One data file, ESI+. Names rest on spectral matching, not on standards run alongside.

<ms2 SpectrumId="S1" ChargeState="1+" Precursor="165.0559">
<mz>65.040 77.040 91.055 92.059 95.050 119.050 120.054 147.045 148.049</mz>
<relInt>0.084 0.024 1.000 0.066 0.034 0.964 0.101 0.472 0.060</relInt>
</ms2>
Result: Composition C9H9O3+; not identified further. Likely class: Cinnamic acids and derivatives. It comes off at 196 s.
Peak assignments: 147.045 = C9H7O2+ loss of H2O | 119.050 = C8H7O+ loss of CH2O2 | 91.055 = C7H7+ loss of C2H2O3 | 65.040 = C5H5+ loss of C4H4O3

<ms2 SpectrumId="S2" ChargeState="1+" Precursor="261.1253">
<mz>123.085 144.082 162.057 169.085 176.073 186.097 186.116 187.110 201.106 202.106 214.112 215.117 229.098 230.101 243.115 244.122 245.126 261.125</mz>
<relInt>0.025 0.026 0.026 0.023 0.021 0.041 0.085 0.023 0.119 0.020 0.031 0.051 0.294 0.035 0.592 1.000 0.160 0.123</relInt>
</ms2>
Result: C14H17N2O3+; most likely C14H16N2O3 as [M+H]+. No structure assigned. It comes off at 200 s.
Peak assignments: 261.125 = C14H17N2O3+ (precursor) | 243.115 = C14H15N2O2+ loss of H2O | 229.098 = C13H13N2O2+ loss of CH4O | 201.106 = C12H13N2O+ loss of C2H4O2

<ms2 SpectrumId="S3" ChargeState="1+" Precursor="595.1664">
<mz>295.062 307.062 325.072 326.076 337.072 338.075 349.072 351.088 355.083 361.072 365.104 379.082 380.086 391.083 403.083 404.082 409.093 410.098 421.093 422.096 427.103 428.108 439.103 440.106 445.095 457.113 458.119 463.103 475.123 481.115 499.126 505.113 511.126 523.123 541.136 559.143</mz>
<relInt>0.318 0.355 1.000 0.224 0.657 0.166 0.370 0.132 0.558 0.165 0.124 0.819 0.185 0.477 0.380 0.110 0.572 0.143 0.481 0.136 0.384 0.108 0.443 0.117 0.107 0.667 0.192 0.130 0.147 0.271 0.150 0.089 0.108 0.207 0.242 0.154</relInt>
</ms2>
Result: [M+H]+, C27H30O15, O=c1cc(-c2ccc(O)cc2)oc2c(C3OC(CO)C(O)C(O)C3O)c(O)c(C3OC(CO)C(O)C(O)C3O)c(O)c12, Vicenin 2 [level 2] Could also be 5,7-dihydroxy-3-(4-hydroxyphenyl)-6,8-bis[3,4,5-trihydroxy-6-(hydroxymethyl)oxan-2-yl]chromen-4-one (O=c1c(-c2ccc(O)cc2)coc2c(C3OC(CO)C(O)C(O)C3O)c(O)c(C3OC(CO)C(O)C(O)C3O)c(O)c12). (Phenylpropanoids and polyketides / Flavonoids). It comes off at 204 s.
Peak assignments: 541.136 = C27H25O12+ loss of 3 H2O | 511.126 = C26H23O11+ loss of CH8O4 | 499.126 = C25H23O11+ loss of C2H8O4 | 481.115 = C25H21O10+ loss of C2H10O5 | 463.103 = C25H19O9+ loss of C2H12O6 | 427.103 = C22H19O9+ loss of C5H12O6 | 365.104 = C21H17O6+ | 355.083 = C19H15O7+ | 351.088 = C20H15O6+ | 337.072 = C19H13O6+ | 325.072 = C18H13O6+ | 307.062 = C18H11O5+ | 295.062 = C17H11O5+

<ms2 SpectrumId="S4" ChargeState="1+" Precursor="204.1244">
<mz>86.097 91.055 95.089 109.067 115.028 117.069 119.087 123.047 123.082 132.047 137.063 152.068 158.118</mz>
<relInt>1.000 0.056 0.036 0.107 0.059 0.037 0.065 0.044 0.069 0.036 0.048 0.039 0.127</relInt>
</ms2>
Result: Composition C9H18NO4+; not identified further. Likely class: Carboxylic acids and derivatives. It comes off at 204 s.
Peak assignments: 158.118 = C8H16NO2+ loss of CH2O2 | 123.082 = C8H11O+ loss of CH7NO3 | 91.055 = C7H7+ loss of C2H11NO4 | 86.097 = C5H12N+ loss of C4H6O4

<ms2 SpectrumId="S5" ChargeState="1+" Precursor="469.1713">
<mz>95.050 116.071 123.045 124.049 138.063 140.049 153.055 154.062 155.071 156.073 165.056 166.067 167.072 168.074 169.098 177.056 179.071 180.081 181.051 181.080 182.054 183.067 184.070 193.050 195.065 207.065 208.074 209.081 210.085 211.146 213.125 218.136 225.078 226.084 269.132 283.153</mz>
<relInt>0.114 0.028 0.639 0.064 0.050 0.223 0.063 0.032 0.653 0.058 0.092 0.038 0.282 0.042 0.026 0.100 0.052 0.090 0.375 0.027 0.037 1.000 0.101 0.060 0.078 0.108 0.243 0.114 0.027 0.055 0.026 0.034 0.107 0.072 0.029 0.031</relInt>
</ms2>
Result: C22H29O11+; most likely C22H28O11 as [M+H]+. No structure assigned. It comes off at 206 s.
Candidates for C22H28O11 [M+H]+, with the chance of each: 0.13 COc1cc(C(=O)C(CO)Oc2c(OC)cc(C(O)C(O)CO)cc2OC)cc(OC)c1O (in silico) | 0.87 something else
Peak assignments: 225.078 = C11H13O5+ | 193.050 = C10H9O4+ | 183.067 = C9H11O4+ | 181.051 = C9H9O4+ | 179.071 = C10H11O3+ | 177.056 = C10H9O3+ | 167.072 = C9H11O3+ | 165.056 = C9H9O3+ | 155.071 = C8H11O3+ | 123.045 = C7H7O2+ | 95.050 = C6H7O+

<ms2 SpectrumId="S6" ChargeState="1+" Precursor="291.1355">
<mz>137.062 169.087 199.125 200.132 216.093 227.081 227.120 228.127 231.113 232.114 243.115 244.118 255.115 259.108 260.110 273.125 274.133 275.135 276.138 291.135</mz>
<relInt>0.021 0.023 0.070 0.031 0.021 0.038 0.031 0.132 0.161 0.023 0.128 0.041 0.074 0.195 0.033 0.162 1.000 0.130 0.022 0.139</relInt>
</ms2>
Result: C15H19N2O4+; most likely C15H18N2O4 as [M+H]+. No structure assigned. It comes off at 206 s.
Candidates for C15H18N2O4 [M+H]+, with the chance of each: 0.45 COc1ccc(-c2c(C)n([O-])c(C)c(C)[n+]2=O)cc1OC | 0.55 something else
Peak assignments: 291.135 = C15H19N2O4+ (precursor) | 273.125 = C15H17N2O3+ loss of H2O | 259.108 = C14H15N2O3+ loss of CH4O | 255.115 = C15H15N2O2+ loss of 2 H2O | 243.115 = C14H15N2O2+ loss of CH4O2 | 231.113 = C13H15N2O2+ loss of C2H4O2 | 199.125 = C13H15N2+ loss of C2H4O4

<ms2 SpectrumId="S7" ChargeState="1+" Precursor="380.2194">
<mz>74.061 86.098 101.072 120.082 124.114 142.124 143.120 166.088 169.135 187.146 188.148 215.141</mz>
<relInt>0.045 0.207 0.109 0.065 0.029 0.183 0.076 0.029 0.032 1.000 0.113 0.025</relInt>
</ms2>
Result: C19H30N3O5+; most likely C19H29N3O5 as [M+H]+. No structure assigned. Likely class: Polypeptides. It comes off at 220 s.
Candidates for C19H29N3O5 [M+H]+, with the chance of each: 0.44 Thr-Ile-Phe, CCC(C)C(NC(=O)C(N)C(C)O)C(=O)NC(Cc1ccccc1)C(=O)O | 0.07 Thr-Leu-Phe, CC(C)CC(NC(=O)C(N)C(C)O)C(=O)NC(Cc1ccccc1)C(=O)O | 0.49 something else
Peak assignments: 187.146 = C9H19N2O2+ loss of C10H11NO3 | 143.120 = C7H15N2O+ | 142.124 = C8H16NO+ | 120.082 = C8H10N+ | 101.072 = C4H9N2O+ | 86.098 = C5H12N+ | 74.061 = C3H8NO+

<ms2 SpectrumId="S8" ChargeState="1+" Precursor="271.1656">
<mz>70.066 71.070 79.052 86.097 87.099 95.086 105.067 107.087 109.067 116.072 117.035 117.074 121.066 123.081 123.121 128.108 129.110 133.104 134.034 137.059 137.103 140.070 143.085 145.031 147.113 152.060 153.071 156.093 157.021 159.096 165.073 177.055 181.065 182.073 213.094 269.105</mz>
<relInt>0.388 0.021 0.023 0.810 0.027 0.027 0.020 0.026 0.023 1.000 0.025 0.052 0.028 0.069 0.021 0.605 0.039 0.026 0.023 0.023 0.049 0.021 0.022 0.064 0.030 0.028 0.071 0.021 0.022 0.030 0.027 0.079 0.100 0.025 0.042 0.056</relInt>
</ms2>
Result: C13H23N2O4+; most likely C13H22N2O4 as [M+H]+. No structure assigned. Likely class: Carboxylic acids and derivatives. It comes off at 220 s.
Candidates for C13H22N2O4 [M+H]+, with the chance of each: 0.10 CC(=O)NC(CC(C)C)C(=O)N1CCCC1C(=O)O | 0.07 CCC(C)C(NC(C)=O)C(=O)N1CCCC1C(=O)O (in silico) | 0.83 something else
Peak assignments: 153.071 = C12H9+ loss of CH14N2O4 | 145.031 = C9H5O2+ loss of C4H18N2O2 | 128.108 = C7H14NO+ loss of C6H9NO3 | 123.081 = C8H11O+ loss of C5H12N2O3 | 116.072 = C5H10NO2+ loss of C8H13NO2 | 86.097 = C5H12N+ loss of C8H11NO4 | 70.066 = C4H8N+

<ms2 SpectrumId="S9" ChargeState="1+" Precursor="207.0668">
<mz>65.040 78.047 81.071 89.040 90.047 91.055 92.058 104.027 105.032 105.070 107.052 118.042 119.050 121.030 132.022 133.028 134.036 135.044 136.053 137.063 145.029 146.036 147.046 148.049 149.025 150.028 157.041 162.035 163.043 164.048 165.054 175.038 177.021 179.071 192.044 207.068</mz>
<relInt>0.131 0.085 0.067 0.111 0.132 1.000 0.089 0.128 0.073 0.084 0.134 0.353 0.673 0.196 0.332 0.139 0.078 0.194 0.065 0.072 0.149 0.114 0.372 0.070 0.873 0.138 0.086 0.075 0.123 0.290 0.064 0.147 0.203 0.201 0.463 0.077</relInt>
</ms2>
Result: Composition C11H11O4+; not identified further. Likely class: Cinnamic acids and derivatives. It comes off at 222 s.
Peak assignments: 207.068 = C11H11O4+ (precursor) | 179.071 = C10H11O3+ loss of CO | 177.021 = C9H5O4+ loss of C2H6 | 149.025 = C8H5O3+ loss of C3H6O | 147.046 = C9H7O2+ loss of C2H4O2 | 145.029 = C9H5O2+ loss of C2H6O2 | 135.044 = C8H7O2+ loss of C3H4O2 | 121.030 = C7H5O2+ loss of C4H6O2 | 119.050 = C8H7O+ loss of C3H4O3 | 105.070 = C8H9+ loss of C3H2O4 | 91.055 = C7H7+ loss of C4H4O4 | 89.040 = C7H5+ loss of C4H6O4 | 65.040 = C5H5+ loss of C6H6O4

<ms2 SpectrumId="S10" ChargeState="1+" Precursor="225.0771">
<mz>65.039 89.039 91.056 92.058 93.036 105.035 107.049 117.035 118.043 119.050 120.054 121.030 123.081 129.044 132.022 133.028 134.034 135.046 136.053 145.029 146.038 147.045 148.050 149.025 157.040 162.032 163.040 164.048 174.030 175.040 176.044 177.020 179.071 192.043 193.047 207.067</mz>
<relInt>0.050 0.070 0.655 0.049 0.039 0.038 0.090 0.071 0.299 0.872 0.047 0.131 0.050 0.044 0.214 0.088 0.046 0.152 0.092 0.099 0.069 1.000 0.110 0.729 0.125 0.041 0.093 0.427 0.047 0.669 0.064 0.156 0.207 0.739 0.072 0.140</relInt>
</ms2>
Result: C11H12O5, seen as [M+H]+. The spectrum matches Sinapic acid, COc1cc(C=CC(=O)O)cc(OC)c1O (MSI level 2). Class: Cinnamic acids and derivatives. It comes off at 222 s.
Peak assignments: 207.067 = C11H11O4+ loss of H2O | 179.071 = C10H11O3+ loss of CH2O2 | 177.020 = C9H5O4+ loss of C2H8O | 175.040 = C10H7O3+ loss of CH6O2 | 163.040 = C9H7O3+ caffeoyl acylium | 149.025 = C8H5O3+ loss of C3H8O2 | 147.045 = C9H7O2+ coumaroyl acylium | 145.029 = C9H5O2+ loss of C2H8O3 | 135.046 = C8H7O2+ loss of C3H6O3 | 121.030 = C7H5O2+ loss of C4H8O3 | 119.050 = C8H7O+ loss of C3H6O4 | 117.035 = C8H5O+ loss of C3H8O4 | 107.049 = C7H7O+ loss of C4H6O4 | 105.035 = C7H5O+ loss of C4H8O4 | 91.056 = C7H7+ benzyl/tropylium | 89.039 = C7H5+ loss of C4H8O5 | 65.039 = C5H5+ loss of C6H8O5

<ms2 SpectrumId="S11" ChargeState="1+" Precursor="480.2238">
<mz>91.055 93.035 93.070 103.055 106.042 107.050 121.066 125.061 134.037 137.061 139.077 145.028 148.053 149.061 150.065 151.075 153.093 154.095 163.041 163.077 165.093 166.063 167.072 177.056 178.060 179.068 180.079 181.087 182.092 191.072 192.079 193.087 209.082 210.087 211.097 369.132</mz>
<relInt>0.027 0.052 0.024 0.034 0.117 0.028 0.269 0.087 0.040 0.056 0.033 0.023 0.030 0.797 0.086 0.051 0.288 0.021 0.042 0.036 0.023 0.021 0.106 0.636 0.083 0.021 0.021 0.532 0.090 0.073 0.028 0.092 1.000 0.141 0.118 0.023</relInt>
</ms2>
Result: C24H34NO9+; most likely C24H30O9 as [M+NH4]+. No structure assigned. It comes off at 225 s.
Peak assignments: 211.097 = C11H15O4+ | 209.082 = C11H13O4+ | 193.087 = C11H13O3+ | 191.072 = C11H11O3+ | 181.087 = C10H13O3+ | 177.056 = C10H9O3+ | 167.072 = C9H11O3+ | 163.041 = C9H7O3+ | 153.093 = C9H13O2+ | 149.061 = C9H9O2+ | 137.061 = C8H9O2+ | 125.061 = C7H9O2+ | 121.066 = C8H9O+ | 93.035 = C6H5O+

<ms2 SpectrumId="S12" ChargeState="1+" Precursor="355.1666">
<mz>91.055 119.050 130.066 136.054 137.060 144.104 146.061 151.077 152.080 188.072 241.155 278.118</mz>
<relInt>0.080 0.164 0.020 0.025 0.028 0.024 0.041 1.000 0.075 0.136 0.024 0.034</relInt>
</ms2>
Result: C20H23N2O4+; most likely C20H22N2O4 as [M+H]+. No structure assigned. Likely class: Carboxylic acids and derivatives. It comes off at 227 s.
Candidates for C20H22N2O4 [M+H]+, with the chance of each: 0.14 COc1cc(C(C)NC(Cc2c[nH]c3ccccc23)C(=O)O)ccc1O (in silico) | 0.86 something else
Peak assignments: 188.072 = C11H10NO2+ loss of C9H13NO2 | 151.077 = C9H11O2+ | 146.061 = C9H8NO+ | 119.050 = C8H7O+ | 91.055 = C7H7+

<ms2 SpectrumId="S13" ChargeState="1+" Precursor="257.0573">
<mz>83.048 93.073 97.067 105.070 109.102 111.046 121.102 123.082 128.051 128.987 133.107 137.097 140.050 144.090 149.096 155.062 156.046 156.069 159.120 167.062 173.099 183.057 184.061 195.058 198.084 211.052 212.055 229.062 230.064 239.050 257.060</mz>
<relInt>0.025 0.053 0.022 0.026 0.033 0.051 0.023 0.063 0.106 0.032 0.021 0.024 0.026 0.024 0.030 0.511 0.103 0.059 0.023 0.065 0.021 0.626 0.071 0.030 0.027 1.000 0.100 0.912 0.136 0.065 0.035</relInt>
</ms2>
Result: C13H9N2O4+; most likely C13H8N2O4 as [M+H]+. No structure assigned. It comes off at 227 s.
Candidates for C13H8N2O4 [M+H]+, with the chance of each: 0.12 9H-pyrido[3,4-b]indole-1,3-dicarboxylic acid, O=C(O)c1cc2c([nH]c3ccccc32)c(C(=O)O)n1 (in silico) | 0.10 Phenacein, O=C(O)c1cc(=O)cc2[nH]c3c(O)cccc3nc1-2 | 0.78 something else
Peak assignments: 257.060 = C13H9N2O4+ (precursor) | 229.062 = C12H9N2O3+ loss of CO | 211.052 = C12H7N2O2+ loss of CH2O2 | 183.057 = C11H7N2O+ loss of C2H2O3 | 167.062 = C11H7N2+ loss of C2H2O4 | 156.046 = C10H6NO+ loss of C3H3NO3 | 155.062 = C10H7N2+ loss of C3H2O4 | 128.051 = C9H6N+ loss of C4H3NO4

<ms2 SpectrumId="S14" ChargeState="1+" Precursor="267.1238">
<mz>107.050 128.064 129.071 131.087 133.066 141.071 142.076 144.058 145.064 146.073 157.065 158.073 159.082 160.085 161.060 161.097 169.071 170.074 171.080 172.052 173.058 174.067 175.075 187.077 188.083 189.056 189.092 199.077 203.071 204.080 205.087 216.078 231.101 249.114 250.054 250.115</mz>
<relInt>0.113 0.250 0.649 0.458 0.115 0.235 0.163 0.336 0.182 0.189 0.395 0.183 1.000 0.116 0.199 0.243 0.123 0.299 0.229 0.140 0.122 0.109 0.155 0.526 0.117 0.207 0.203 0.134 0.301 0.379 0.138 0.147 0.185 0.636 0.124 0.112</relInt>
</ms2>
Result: C14H19O5+; most likely C14H18O5 as [M+H]+. No structure assigned. It comes off at 230 s.
Peak assignments: 249.114 = C14H17O4+ loss of H2O | 205.087 = C12H13O3+ loss of C2H6O2 | 203.071 = C12H11O3+ loss of C2H8O2 | 199.077 = C13H11O2+ loss of CH8O3 | 189.092 = C12H13O2+ loss of C2H6O3 | 189.056 = C11H9O3+ loss of C3H10O2 | 187.077 = C12H11O2+ loss of C2H8O3 | 161.097 = C11H13O+ loss of C3H6O4 | 161.060 = C10H9O2+ loss of C4H10O3 | 159.082 = C11H11O+ loss of C3H8O4 | 157.065 = C11H9O+ loss of C3H10O4 | 141.071 = C11H9+ loss of C3H10O5 | 133.066 = C9H9O+ loss of C5H10O4 | 131.087 = C10H11+ loss of C4H8O5 | 129.071 = C10H9+ loss of C4H10O5 | 107.050 = C7H7O+ loss of C7H12O4

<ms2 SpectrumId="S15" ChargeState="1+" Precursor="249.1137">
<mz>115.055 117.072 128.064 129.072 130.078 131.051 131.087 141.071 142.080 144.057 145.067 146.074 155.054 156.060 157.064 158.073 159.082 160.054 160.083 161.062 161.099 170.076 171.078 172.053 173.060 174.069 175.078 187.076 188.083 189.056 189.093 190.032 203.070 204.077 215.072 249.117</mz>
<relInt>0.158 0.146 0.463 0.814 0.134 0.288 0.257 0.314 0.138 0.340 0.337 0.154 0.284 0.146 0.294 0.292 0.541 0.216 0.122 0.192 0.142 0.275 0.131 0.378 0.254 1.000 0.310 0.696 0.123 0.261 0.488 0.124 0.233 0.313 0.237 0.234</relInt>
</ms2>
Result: Composition C14H17O4+; not identified further. It comes off at 232 s.
Peak assignments: 249.117 = C14H17O4+ (precursor) | 215.072 = C13H11O3+ loss of CH6O | 189.093 = C12H13O2+ loss of C2H4O2 | 189.056 = C11H9O3+ loss of C3H8O | 187.076 = C12H11O2+ loss of C2H6O2 | 175.078 = C11H11O2+ loss of C3H6O2 | 173.060 = C11H9O2+ loss of C3H8O2 | 161.099 = C11H13O+ loss of C3H4O3 | 161.062 = C10H9O2+ loss of C4H8O2 | 159.082 = C11H11O+ loss of C3H6O3 | 145.067 = C10H9O+ loss of C4H8O3 | 141.071 = C11H9+ loss of C3H8O4 | 131.087 = C10H11+ loss of C4H6O4 | 131.051 = C9H7O+ loss of C5H10O3 | 129.072 = C10H9+ loss of C4H8O4 | 117.072 = C9H9+ loss of C5H8O4 | 115.055 = C9H7+ loss of C5H10O4

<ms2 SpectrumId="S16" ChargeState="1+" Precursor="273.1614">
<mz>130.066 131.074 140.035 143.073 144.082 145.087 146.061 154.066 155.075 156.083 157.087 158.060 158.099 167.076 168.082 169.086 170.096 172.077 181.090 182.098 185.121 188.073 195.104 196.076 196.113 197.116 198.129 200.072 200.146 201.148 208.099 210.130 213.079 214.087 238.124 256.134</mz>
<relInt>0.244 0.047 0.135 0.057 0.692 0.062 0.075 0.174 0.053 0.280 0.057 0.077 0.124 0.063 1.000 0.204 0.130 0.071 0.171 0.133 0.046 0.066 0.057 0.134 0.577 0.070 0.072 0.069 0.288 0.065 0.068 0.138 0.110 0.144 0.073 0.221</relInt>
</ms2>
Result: C16H21N2O2+; most likely C16H20N2O2 as [M+H]+. No structure assigned. It comes off at 233 s.
Candidates for C16H20N2O2 [M+H]+, with the chance of each: 0.25 CC(C)CC1NC(C(=O)O)Cc2c1[nH]c1ccccc21 | 0.06 CCCCC1NC(C(=O)O)Cc2c1[nH]c1ccccc21 | 0.04 CC(C)=CCc1[nH]c2ccccc2c1CC(N)C(=O)O | 0.65 something else
Peak assignments: 256.134 = C16H18NO2+ loss of NH3 | 238.124 = C16H16NO+ loss of H2O + NH3 | 214.087 = C13H12NO2+ loss of C3H9N | 210.130 = C15H16N+ loss of CH5NO2 | 200.146 = C14H18N+ loss of C2H3NO2 | 200.072 = C12H10NO2+ loss of C4H11N | 198.129 = C14H16N+ loss of C2H5NO2 | 196.113 = C14H14N+ loss of C2H7NO2 | 196.076 = C13H10NO+ loss of C3H11NO | 188.073 = C11H10NO2+ loss of C5H11N | 182.098 = C13H12N+ loss of C3H9NO2 | 172.077 = C11H10NO+ loss of C5H11NO | 168.082 = C12H10N+ loss of C4H11NO2 | 156.083 = C11H10N+ loss of C5H11NO2 | 154.066 = C11H8N+ loss of C5H13NO2 | 146.061 = C9H8NO+ loss of C7H13NO | 144.082 = C10H10N+ loss of C6H11NO2 | 130.066 = C9H8N+ loss of C7H13NO2

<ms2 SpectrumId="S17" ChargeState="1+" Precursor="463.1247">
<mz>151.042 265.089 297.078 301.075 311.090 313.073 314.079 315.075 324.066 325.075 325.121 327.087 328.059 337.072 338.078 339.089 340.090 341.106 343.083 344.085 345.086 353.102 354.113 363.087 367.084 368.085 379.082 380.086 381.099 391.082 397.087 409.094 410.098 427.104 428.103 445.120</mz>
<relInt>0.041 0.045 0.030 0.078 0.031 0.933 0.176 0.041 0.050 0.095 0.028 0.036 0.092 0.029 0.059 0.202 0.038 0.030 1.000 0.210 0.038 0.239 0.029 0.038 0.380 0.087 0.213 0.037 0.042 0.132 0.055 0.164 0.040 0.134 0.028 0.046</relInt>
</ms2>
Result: Composition C22H23O11+; not identified further. Likely class: Flavonoids. It comes off at 234 s.
Peak assignments: 445.120 = C22H21O10+ loss of H2O | 427.104 = C22H19O9+ loss of 2 H2O | 409.094 = C22H17O8+ loss of 3 H2O | 391.082 = C22H15O7+ loss of H8O4 | 381.099 = C21H17O7+ loss of CH6O4 | 379.082 = C21H15O7+ loss of CH8O4 | 367.084 = C20H15O7+ loss of C2H8O4 | 353.102 = C20H17O6+ loss of C2H6O5 | 343.083 = C18H15O7+ loss of C4H8O4 | 339.089 = C19H15O6+ loss of C3H8O5 | 325.075 = C18H13O6+ loss of C4H10O5 | 313.073 = C17H13O6+ loss of C5H10O5 | 301.075 = C16H13O6+ loss of C6H10O5 | 265.089 = C17H13O3+ loss of C5H10O8

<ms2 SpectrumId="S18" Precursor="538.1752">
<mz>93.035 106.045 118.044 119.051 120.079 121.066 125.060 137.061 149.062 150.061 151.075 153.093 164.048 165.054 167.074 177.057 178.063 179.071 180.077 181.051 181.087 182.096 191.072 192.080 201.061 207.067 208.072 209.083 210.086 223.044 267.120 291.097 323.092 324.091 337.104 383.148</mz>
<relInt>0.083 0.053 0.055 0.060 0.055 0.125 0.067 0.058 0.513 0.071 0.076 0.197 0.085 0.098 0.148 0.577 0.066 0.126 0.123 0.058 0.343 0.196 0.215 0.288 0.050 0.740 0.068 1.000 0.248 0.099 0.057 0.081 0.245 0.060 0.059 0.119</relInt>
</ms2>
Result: No annotation. It comes off at 235 s.

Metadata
Source: Zea mays
Instrument: maXis
Preparation in this study: Foodomics extraction protocol for silage samples; LC-MS on a maXis QTOF instrument.
Sample metadata: material: corn silage; treatment: after ensiling
Dataset: Corn silage samples 2017-2018
